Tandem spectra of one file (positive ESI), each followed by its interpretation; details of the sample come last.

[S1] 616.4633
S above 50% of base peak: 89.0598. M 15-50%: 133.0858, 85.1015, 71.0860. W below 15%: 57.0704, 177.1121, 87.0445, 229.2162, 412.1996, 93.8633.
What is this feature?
Ion C30H66NO11+, likely [M+NH4]+ of C30H62O11; structure open. Estimated probability 0.97. Observed at 6.3 min.
Candidates for C30H62O11 [M+NH4]+, with the chance of each: CCCCCCCCCCOCCOCCOCCOCCOCCOCCOCCOCCOCCOCCO 46%; none of these 54%
Peaks: 57.0704 = C4H9+; 71.0860 = C5H11+; 85.1015 = C6H13+; 87.0445 = C4H7O2+; 89.0598 = C4H9O2+; 133.0858 = C6H13O3+; 177.1121 = C8H17O4+; 229.2162 = C14H29O2+

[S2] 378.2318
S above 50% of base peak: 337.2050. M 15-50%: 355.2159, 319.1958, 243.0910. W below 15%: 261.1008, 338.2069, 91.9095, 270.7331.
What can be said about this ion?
Not annotated. Observed at 6.6 min.

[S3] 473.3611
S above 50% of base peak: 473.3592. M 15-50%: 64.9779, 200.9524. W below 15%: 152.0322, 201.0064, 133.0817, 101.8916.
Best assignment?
Unassigned. Observed at 6.7 min.

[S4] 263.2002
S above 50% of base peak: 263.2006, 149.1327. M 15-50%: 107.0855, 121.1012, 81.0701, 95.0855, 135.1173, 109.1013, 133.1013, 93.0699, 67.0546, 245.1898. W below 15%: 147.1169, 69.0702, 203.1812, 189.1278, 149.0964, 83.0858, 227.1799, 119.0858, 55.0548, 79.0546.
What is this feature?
Composition C17H27O2+; not identified further. Estimated probability 1.00. Observed at 6.7 min.
Peaks: 55.0548 = C4H7+; 67.0546 = C5H7+ loss of C12H20O2; 69.0702 = C5H9+ loss of C12H18O2; 79.0546 = C6H7+ loss of C11H20O2; 81.0701 = C6H9+ loss of C11H18O2; 83.0858 = C6H11+ loss of C11H16O2; 93.0699 = C7H9+ loss of C10H18O2; 95.0855 = C7H11+ loss of C10H16O2; 107.0855 = C8H11+ loss of C9H16O2; 109.1013 = C8H13+ loss of C9H14O2; 119.0858 = C9H11+ loss of C8H16O2; 121.1012 = C9H13+ loss of C8H14O2; 133.1013 = C10H13+ loss of C7H14O2; 135.1173 = C10H15+ loss of C7H12O2; 147.1169 = C11H15+ loss of C6H12O2; 149.0964 = C10H13O+ loss of C7H14O; 149.1327 = C11H17+ loss of C6H10O2; 189.1278 = C13H17O+ loss of C4H10O; 227.1799 = C17H23+ loss of 2 H2O; 245.1898 = C17H25O+ loss of H2O; 263.2006 = precursor

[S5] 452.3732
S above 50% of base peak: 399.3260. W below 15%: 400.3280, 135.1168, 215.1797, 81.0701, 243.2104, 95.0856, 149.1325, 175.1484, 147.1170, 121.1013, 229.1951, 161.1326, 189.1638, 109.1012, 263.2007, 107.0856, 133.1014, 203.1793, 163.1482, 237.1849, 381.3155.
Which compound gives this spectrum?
Level 3: related to the [M+NH4]+ ion of ChenoDeoxyCholic acid, CC(CCC(=O)O)C1CCC2C3C(O)CC4CC(O)CCC4(C)C3CCC12C, with +C3H6 (+42.0470 Da). Likely C27H46O4, observed as [M+NH4]+. Treat the relationship as a lead only. Observed at 6.8 min.
Peaks: 81.0701 = C6H9+; 95.0856 = C7H11+; 107.0856 = C8H11+; 109.1012 = C8H13+; 121.1013 = C9H13+; 133.1014 = C10H13+; 135.1168 = C10H15+; 147.1170 = C11H15+; 149.1325 = C11H17+; 161.1326 = C12H17+; 163.1482 = C12H19+; 175.1484 = C13H19+; 189.1638 = C14H21+; 203.1793 = C15H23+; 215.1797 = C16H23+; 229.1951 = C17H25+; 237.1849 = C15H25O2+; 243.2104 = C18H27+; 263.2007 = C17H27O2+ loss of C10H23NO2; 381.3155 = C27H41O+ loss of H9NO3; 399.3260 = C27H43O2+ loss of 2 H2O + NH3

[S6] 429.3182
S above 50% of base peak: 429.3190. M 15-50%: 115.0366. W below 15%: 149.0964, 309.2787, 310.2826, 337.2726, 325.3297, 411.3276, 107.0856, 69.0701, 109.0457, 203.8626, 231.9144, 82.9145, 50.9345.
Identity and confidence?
Ion C22H46NaO6+, likely [M+Na]+ of C22H46O6; structure open. Estimated probability 0.94. Observed at 6.8 min.
Peaks: 115.0366 = C3H8NaO3+; 149.0964 = C10H13O+; 309.2787 = C20H37O2+ loss of C2H9NaO4; 429.3190 = precursor

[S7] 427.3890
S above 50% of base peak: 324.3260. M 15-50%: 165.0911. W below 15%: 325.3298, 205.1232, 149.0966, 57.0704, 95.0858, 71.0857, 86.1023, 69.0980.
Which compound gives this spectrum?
Composition C25H51N2O3+; not identified further. Estimated probability 0.95. Observed at 6.9 min.
Candidates for C25H50N2O3 [M+H]+, with the chance of each: carboxymethyl-dimethyl-[3-(octadecanoylamino)propyl]azanium, CCCCCCCCCCCCCCCCCC(=O)NCCC[N+](C)(C)CC(=O)[O-] 12%; none of these 88%
Peaks: 149.0966 = C10H13O+; 165.0911 = C10H13O2+; 205.1232 = C13H17O2+; 324.3260 = C21H42NO+ loss of C4H9NO2

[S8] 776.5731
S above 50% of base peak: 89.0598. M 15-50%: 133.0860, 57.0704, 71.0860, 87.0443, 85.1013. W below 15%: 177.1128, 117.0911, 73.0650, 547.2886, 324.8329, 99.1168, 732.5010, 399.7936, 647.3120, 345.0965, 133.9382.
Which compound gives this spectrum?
Ion C38H82NO14+, likely [M+NH4]+ of C38H78O14; structure open. Estimated probability 0.92. Observed at 7.0 min.
Candidates for C38H78O14 [M+NH4]+, with the chance of each: CCCCCCCCCCCCOCCOCCOCCOCCOCCOCCOCCOCCOCCOCCOCCOCCOCCO 47%; none of these 53%
Peaks: 57.0704 = C4H9+; 71.0860 = C5H11+; 73.0650 = C4H9O+; 85.1013 = C6H13+; 87.0443 = C4H7O2+; 89.0598 = C4H9O2+; 117.0911 = C6H13O2+; 133.0860 = C6H13O3+; 177.1128 = C8H17O4+

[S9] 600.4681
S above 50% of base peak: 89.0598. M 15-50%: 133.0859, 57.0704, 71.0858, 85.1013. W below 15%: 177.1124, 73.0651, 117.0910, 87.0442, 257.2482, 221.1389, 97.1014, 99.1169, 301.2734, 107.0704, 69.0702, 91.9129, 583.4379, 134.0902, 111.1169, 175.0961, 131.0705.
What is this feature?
Neutral formula C30H62O10 ([M+NH4]+); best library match Polidocanol, SMILES CCCCCCCCCCCCOCCOCCOCCOCCOCCOCCOCCOCCOCCO. The spectrum does not place double bonds or branches. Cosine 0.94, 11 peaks. Observed at 7.0 min.
Peaks: 57.0704 = C4H9+; 71.0858 = C5H11+; 73.0651 = C4H9O+; 85.1013 = C6H13+; 89.0598 = C4H9O2+; 117.0910 = C6H13O2+; 133.0859 = C6H13O3+; 177.1124 = C8H17O4+; 257.2482 = C16H33O2+; 301.2734 = C18H37O3+

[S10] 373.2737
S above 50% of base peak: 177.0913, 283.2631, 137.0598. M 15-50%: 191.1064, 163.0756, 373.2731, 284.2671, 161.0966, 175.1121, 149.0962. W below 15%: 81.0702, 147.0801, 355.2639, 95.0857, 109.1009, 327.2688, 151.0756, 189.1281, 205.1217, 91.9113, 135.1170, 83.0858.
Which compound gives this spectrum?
Composition C24H37O3+; not identified further. Estimated probability 0.99. Observed at 7.1 min.
Peaks: 81.0702 = C6H9+; 95.0857 = C7H11+; 109.1009 = C8H13+; 135.1170 = C10H15+; 137.0598 = C8H9O2+; 147.0801 = C10H11O+; 149.0962 = C10H13O+; 151.0756 = C9H11O2+; 161.0966 = C11H13O+; 163.0756 = C10H11O2+; 175.1121 = C12H15O+ loss of C12H22O2; 177.0913 = C11H13O2+ loss of C13H24O; 189.1281 = C13H17O+ loss of C11H20O2; 191.1064 = C12H15O2+ loss of C12H22O; 205.1217 = C13H17O2+ loss of C11H20O; 327.2688 = C23H35O+ loss of CH2O2; 355.2639 = C24H35O2+ loss of H2O; 373.2731 = precursor

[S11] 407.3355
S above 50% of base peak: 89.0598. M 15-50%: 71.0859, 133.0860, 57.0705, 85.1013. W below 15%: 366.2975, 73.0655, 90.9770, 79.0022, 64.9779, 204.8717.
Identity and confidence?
C22H46O6, [M+H]+: Laureth-5 or an isomer (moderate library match). C(CCC)CCCCCCCCOCCOCCOCCOCCOCCO The spectrum does not place double bonds or branches. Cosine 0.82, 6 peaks. Observed at 7.1 min.
Peaks: 57.0705 = C4H9+; 71.0859 = C5H11+; 73.0655 = C4H9O+; 85.1013 = C6H13+

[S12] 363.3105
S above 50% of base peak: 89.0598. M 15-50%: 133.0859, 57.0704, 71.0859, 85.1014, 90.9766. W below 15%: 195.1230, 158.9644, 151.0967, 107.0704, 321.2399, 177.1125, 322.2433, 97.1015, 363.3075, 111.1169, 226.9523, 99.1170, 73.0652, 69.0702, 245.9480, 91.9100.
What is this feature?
Tentative: 3,6,9,12-Tetraoxatetracosan-1-ol (C20H42O5, [M+H]+), CCCCCCCCCCCCOCCOCCOCCOCCO, or a close isomer. Branching and double-bond position are not determined by this spectrum. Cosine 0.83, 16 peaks. Observed at 7.1 min.
Peaks: 57.0704 = C4H9+; 69.0702 = C5H9+; 71.0859 = C5H11+; 73.0652 = C4H9O+; 85.1014 = C6H13+; 97.1015 = C7H13+; 99.1170 = C7H15+; 107.0704 = C4H11O3+; 111.1169 = C8H15+; 151.0967 = C6H15O4+; 195.1230 = C8H19O5+ loss of C12H24; 363.3075 = precursor

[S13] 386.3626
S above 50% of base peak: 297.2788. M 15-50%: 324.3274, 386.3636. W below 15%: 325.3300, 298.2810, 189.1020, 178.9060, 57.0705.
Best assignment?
Composition C23H48NO3+; not identified further. Estimated probability 0.91. Observed at 7.2 min.
Peaks: 297.2788 = C19H37O2+ loss of C4H11NO; 324.3274 = C21H42NO+ loss of C2H6O2; 386.3636 = precursor

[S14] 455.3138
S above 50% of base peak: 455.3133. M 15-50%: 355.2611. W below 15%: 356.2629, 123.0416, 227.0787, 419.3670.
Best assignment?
Ion C27H44NaO4+, likely [M+Na]+ of C27H44O4; structure open. Estimated probability 0.92. Observed at 7.3 min.
Peaks: 123.0416 = C5H8NaO2+; 355.2611 = C22H36NaO2+ loss of C5H8O2; 455.3133 = precursor

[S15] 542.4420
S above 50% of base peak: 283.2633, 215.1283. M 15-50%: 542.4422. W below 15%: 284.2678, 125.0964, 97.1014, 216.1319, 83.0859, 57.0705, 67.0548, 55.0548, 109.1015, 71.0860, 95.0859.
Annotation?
Tentative composition C31H60NO6+. Estimated probability 0.67. Observed at 7.3 min.
Peaks: 97.1014 = C7H13+; 125.0964 = C8H13O+; 215.1283 = C11H19O4+; 283.2633 = C18H35O2+; 542.4422 = precursor

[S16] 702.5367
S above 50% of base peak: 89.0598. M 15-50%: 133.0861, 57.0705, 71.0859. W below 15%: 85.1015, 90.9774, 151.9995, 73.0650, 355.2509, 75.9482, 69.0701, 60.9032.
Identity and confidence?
Ion C35H76NO12+, likely [M+NH4]+ of C35H72O12; structure open. Class: Organooxygen compounds. Estimated probability 0.92. Observed at 7.4 min.
Candidates for C35H72O12 [M+NH4]+, with the chance of each: CCCCCCCCCCCCCOCCOCCOCCOCCOCCOCCOCCOCCOCCOCCOCCO 30%; CC(C)CCCCCCCCCCOCCOCCOCCOCCOCCOCCOCCOCCOCCOCCOCCO 8%; none of these 62%
Peaks: 57.0705 = C4H9+; 69.0701 = C5H9+; 71.0859 = C5H11+; 73.0650 = C4H9O+; 85.1015 = C6H13+; 89.0598 = C4H9O2+; 133.0861 = C6H13O3+

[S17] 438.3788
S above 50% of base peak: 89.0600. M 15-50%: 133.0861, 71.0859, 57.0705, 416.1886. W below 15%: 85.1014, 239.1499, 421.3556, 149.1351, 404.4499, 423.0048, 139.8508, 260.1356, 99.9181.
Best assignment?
Ion C23H52NO6+, likely [M+NH4]+ of C23H48O6; structure open. Estimated probability 0.94. Observed at 7.5 min.
Candidates for C23H48O6 [M+NH4]+, with the chance of each: 2-[2-[2-[2-(2-tridecoxyethoxy)ethoxy]ethoxy]ethoxy]ethanol, CCCCCCCCCCCCCOCCOCCOCCOCCOCCO 30%; none of these 70%
Peaks: 57.0705 = C4H9+; 71.0859 = C5H11+; 85.1014 = C6H13+; 239.1499 = C10H23O6+ loss of C13H29N

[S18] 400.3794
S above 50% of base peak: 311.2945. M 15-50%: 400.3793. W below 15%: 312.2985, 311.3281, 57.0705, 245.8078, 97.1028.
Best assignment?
Composition C24H50NO3+; not identified further. Estimated probability 0.98. Observed at 7.6 min.
Candidates for C24H50NO3 [M]+, with the chance of each: 2-hydroxyethyl-dimethyl-(2-octadecanoyloxyethyl)azanium, CCCCCCCCCCCCCCCCCC(=O)OCC[N+](C)(C)CCO 42%; none of these 58%
Peaks: 57.0705 = C4H9+; 311.2945 = C20H39O2+ loss of C4H11NO; 400.3793 = precursor

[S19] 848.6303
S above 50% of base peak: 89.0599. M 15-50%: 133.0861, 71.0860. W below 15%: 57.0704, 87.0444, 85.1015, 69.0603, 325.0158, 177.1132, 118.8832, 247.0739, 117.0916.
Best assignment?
Ion C42H90NO15+, likely [M+NH4]+ of C42H86O15; structure open. Estimated probability 0.93. Observed at 7.6 min.
Candidates for C42H86O15 [M+NH4]+, with the chance of each: CCCCCCCCCCCCCCOCCOCCOCCOCCOCCOCCOCCOCCOCCOCCOCCOCCOCCOCCO 30%; none of these 70%
Peaks: 57.0704 = C4H9+; 71.0860 = C5H11+; 85.1015 = C6H13+; 87.0444 = C4H7O2+; 89.0599 = C4H9O2+; 117.0916 = C6H13O2+; 133.0861 = C6H13O3+; 177.1132 = C8H17O4+

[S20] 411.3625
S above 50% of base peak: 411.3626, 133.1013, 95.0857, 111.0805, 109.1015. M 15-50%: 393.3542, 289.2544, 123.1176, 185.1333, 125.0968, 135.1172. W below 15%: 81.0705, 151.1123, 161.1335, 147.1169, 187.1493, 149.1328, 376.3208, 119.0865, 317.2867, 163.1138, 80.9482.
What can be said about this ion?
Composition C29H47O+; not identified further. Estimated probability 0.99. Observed at 7.7 min.
Peaks: 81.0705 = C6H9+; 95.0857 = C7H11+; 109.1015 = C8H13+; 111.0805 = C7H11O+; 119.0865 = C9H11+; 123.1176 = C9H15+; 125.0968 = C8H13O+; 133.1013 = C10H13+; 135.1172 = C10H15+; 147.1169 = C11H15+; 149.1328 = C11H17+; 151.1123 = C10H15O+; 161.1335 = C12H17+; 185.1333 = C14H17+; 187.1493 = C14H19+; 411.3626 = precursor

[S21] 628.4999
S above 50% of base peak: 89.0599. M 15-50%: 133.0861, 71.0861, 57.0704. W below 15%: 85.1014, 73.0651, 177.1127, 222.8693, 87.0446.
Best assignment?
Ion C32H70NO10+, likely [M+NH4]+ of C32H66O10; structure open. Class: Organooxygen compounds. Estimated probability 0.96. Observed at 7.8 min.
Candidates for C32H66O10 [M+NH4]+, with the chance of each: CCCCCCCCCCCCCCOCCOCCOCCOCCOCCOCCOCCOCCOCCO 50%; none of these 50%
Peaks: 57.0704 = C4H9+; 71.0861 = C5H11+; 73.0651 = C4H9O+; 85.1014 = C6H13+; 89.0599 = C4H9O2+; 133.0861 = C6H13O3+; 177.1127 = C8H17O4+

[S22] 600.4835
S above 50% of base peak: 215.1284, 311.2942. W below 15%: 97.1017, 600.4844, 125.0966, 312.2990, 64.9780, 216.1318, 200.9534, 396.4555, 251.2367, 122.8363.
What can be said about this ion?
Precursor ion composition C34H66NO7+; no structure assigned. Observed at 7.8 min.
Peaks: 97.1017 = C7H13+; 125.0966 = C8H13O+; 215.1284 = C11H19O4+; 311.2942 = C20H39O2+; 600.4844 = precursor

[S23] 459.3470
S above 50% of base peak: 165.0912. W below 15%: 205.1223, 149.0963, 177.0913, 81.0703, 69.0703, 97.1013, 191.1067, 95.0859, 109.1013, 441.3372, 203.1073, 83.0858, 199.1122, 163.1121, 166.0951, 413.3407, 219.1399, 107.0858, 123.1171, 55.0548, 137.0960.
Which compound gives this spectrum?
Composition C29H47O4+; not identified further. Estimated probability 1.00. Observed at 7.9 min.
Peaks: 69.0703 = C5H9+; 81.0703 = C6H9+; 83.0858 = C6H11+; 95.0859 = C7H11+; 97.1013 = C7H13+; 109.1013 = C8H13+; 149.0963 = C10H13O+; 165.0912 = C10H13O2+; 177.0913 = C11H13O2+; 191.1067 = C12H15O2+; 199.1122 = C14H15O+; 203.1073 = C13H15O2+; 205.1223 = C13H17O2+; 441.3372 = C29H45O3+ loss of H2O

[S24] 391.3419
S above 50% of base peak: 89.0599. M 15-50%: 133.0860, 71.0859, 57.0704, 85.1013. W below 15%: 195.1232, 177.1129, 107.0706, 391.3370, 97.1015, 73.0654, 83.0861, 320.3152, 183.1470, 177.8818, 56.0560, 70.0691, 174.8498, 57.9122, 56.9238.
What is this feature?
Composition C22H47O5+; not identified further. Class: Organooxygen compounds. Estimated probability 1.00. Observed at 7.9 min.
Peaks: 57.0704 = C4H9+; 71.0859 = C5H11+; 85.1013 = C6H13+; 107.0706 = C4H11O3+; 195.1232 = C8H19O5+ loss of C14H28

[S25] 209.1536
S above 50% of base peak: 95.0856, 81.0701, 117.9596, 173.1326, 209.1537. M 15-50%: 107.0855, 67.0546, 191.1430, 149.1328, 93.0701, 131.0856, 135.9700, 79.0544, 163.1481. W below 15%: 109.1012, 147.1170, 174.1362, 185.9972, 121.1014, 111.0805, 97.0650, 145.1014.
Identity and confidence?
Composition C13H21O2+; not identified further. Estimated probability 1.00. Observed at 8.2 min.
Peaks: 67.0546 = C5H7+ loss of C8H14O2; 79.0544 = C6H7+ loss of C7H14O2; 81.0701 = C6H9+ loss of C7H12O2; 93.0701 = C7H9+ loss of C6H12O2; 95.0856 = C7H11+ loss of C6H10O2; 97.0650 = C6H9O+ loss of C7H12O; 107.0855 = C8H11+ loss of C5H10O2; 109.1012 = C8H13+ loss of C5H8O2; 111.0805 = C7H11O+ loss of C6H10O; 121.1014 = C9H13+ loss of C4H8O2; 131.0856 = C10H11+ loss of C3H10O2; 145.1014 = C11H13+ loss of C2H8O2; 147.1170 = C11H15+ loss of C2H6O2; 149.1328 = C11H17+ loss of C2H4O2; 163.1481 = C12H19+ loss of CH2O2; 173.1326 = C13H17+ loss of 2 H2O; 191.1430 = C13H19O+ loss of H2O; 209.1537 = precursor

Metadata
Species: Rattus norvegicus
Mass spectrometer: Q Exactive
Preparation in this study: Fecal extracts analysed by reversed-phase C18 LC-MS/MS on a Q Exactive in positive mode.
Setting: normal light-dark cycle
Treatment: prebiotic diet
Material: feces
Data set: ONR Primary - Rat - fecal
Keywords: ONR, Stool, metabolomics, sleep, GNPS
Accession: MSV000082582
